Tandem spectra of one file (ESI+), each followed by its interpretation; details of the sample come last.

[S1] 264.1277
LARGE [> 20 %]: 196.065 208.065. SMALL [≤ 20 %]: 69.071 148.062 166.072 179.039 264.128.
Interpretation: Fragment formulas: 208.065 C8H10N5S+, 196.065 C7H10N5S+, 69.071 C5H9+. Ion C12H18N5S+, likely [M+H]+ of C12H17N5S; structure open. Class: Imidazopyrimidines. Confidence 0.99. tR 590 s.
Structure candidates for C12H17N5S [M+H]+, most likely first: 50% CSc1nc(NCC=C(C)C)c2ncn(C)c2n1; 9% CSc1nc(NCC=C(C)C)c2c(ncn2C)n1; 3% CSc1nc(NCC=C(C)C)c2n[nH]c(C)c2n1; 38% other

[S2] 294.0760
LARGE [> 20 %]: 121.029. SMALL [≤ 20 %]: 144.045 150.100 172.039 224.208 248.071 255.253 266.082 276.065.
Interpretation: Ion C17H12NO4+, likely [M+H]+ of C17H11NO4; structure open. Confidence 0.94. tR 593 s.
Structure candidates for C17H11NO4 [M+H]+, most likely first: 13% C=c1ccc2nc(=CC(=O)c3ccc(O)cc3)c(=O)oc2c1; 6% 3-[2-(1,3-benzodioxol-5-yl)-2-oxoethylidene]-1H-indol-2-one, O=C1Nc2ccccc2C1=CC(=O)c1ccc2c(c1)OCO2; 81% other

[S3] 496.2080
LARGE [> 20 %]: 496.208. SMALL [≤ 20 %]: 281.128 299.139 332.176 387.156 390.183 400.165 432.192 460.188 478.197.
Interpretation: Fragments: 478.197 C26H28N3O6+, 332.176 C21H22N3O+. Ion formula C26H30N3O7+; adduct and structure open. Class: Tetrapyrroles and derivatives. Confidence 0.94. tR 598 s.
Structure candidates for C26H29N3O7 [M+H]+, most likely first: 13% C=CC1=C(C)C(=Cc2[nH]c(Cc3[nH]c(C(=O)O)c(C)c3CCC(=O)O)c(CCC(=O)O)c2C)NC1=O; 11% C=CC1=C(C)C(=O)NC1=Cc1[nH]c(Cc2[nH]c(C(=O)O)c(C)c2CCC(=O)O)c(CCC(=O)O)c1C; 76% other

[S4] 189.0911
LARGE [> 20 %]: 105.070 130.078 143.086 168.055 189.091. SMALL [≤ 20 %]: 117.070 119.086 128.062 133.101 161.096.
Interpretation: Assigned ions: 143.086 C11H11+, 105.070 C8H9+. Ion formula C12H13O2+; adduct and structure open. Confidence 1.00. tR 623 s.

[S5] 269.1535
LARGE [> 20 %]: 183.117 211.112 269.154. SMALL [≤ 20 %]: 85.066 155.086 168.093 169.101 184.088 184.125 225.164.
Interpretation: Main product ions: 211.112 C15H15O+, 183.117 C14H15+, 169.101 C13H13+. Ion formula C18H21O2+; adduct and structure open. Confidence 0.97. tR 654 s.

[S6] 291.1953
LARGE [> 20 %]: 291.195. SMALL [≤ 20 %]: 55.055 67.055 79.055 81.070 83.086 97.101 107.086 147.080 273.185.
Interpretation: Fragments: 81.070 C6H9+, 67.055 C5H7+. Ion formula C18H27O3+; adduct and structure open. Confidence 0.99. tR 666 s.

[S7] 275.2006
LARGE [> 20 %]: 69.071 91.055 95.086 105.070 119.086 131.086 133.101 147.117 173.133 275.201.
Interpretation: Fragments: 173.133 C13H17+, 133.101 C10H13+, 119.086 C9H11+, 105.070 C8H9+, 95.086 C7H11+, 91.055 C7H7+. Ion formula C18H27O2+; adduct and structure open. Class: Fatty Acyls. Confidence 1.00. tR 671 s.

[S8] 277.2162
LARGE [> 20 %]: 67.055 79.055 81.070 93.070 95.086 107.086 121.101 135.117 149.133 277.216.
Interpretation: Assigned ions: 135.117 C10H15+, 121.101 C9H13+, 107.086 C8H11+, 93.070 C7H9+. Ion formula C18H29O2+; adduct and structure open. Confidence 1.00. tR 684 s.

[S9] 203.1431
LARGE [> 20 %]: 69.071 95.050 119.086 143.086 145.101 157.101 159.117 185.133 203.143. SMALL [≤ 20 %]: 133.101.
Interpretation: Fragment formulas: 157.101 C12H13+, 69.071 C5H9+. Ion formula C14H19O+; adduct and structure open. Confidence 1.00. tR 685 s.

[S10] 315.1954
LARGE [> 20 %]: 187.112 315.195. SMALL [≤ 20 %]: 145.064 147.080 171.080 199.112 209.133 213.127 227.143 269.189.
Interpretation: Fragment formulas: 213.127 C15H17O+, 199.112 C14H15O+, 187.112 C13H15O+. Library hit: 1,4a-dimethyl-9-oxo-7-propan-2-yl-3,4,10,10a-tetrahydro-2H-phenanthrene-1-carboxylic acid; C20H26O3; [M+H]+; CC(C)c1ccc2c(c1)C(=O)CC1C(C)(C(=O)O)CCCC21C. Stereochemistry is not determined. Class: Lipids and lipid-like molecules / Prenol lipids. tR 688 s.

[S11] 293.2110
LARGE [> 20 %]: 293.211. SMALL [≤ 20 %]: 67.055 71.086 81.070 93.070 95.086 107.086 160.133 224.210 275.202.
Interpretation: Ion formula C18H29O3+; adduct and structure open. Confidence 0.99. tR 691 s.

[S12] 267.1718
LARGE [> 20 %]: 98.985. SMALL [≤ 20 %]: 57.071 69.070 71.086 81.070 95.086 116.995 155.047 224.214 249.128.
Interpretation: Fragment formulas: 98.985 H4O4P+, 57.071 C4H9+. [M+H]+ of C12H27O4P: Tributyl phosphate, CCCCOP(=O)(OCCCC)OCCCC. Class: Organic phosphoric acids and derivatives. Confidence 0.90. tR 692 s.
Structure candidates for C12H27O4P [M+H]+, most likely first: 90% Tributyl phosphate, CCCCOP(=O)(OCCCC)OCCCC; 10% other

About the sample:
Organism: Nodularia sphaerocarpa PCC 7804
Instrument: Q Exactive HF
Preparation in this study: Shaking flask cultures centrifuged; supernatant extracted by SPE, cell pellet extracted with 80% methanol; Q Exactive HF non-targeted LC-MS/MS.
Sample metadata: material: culture supernatant; extract: solid phase extraction; setting: shaking flask culture
Project: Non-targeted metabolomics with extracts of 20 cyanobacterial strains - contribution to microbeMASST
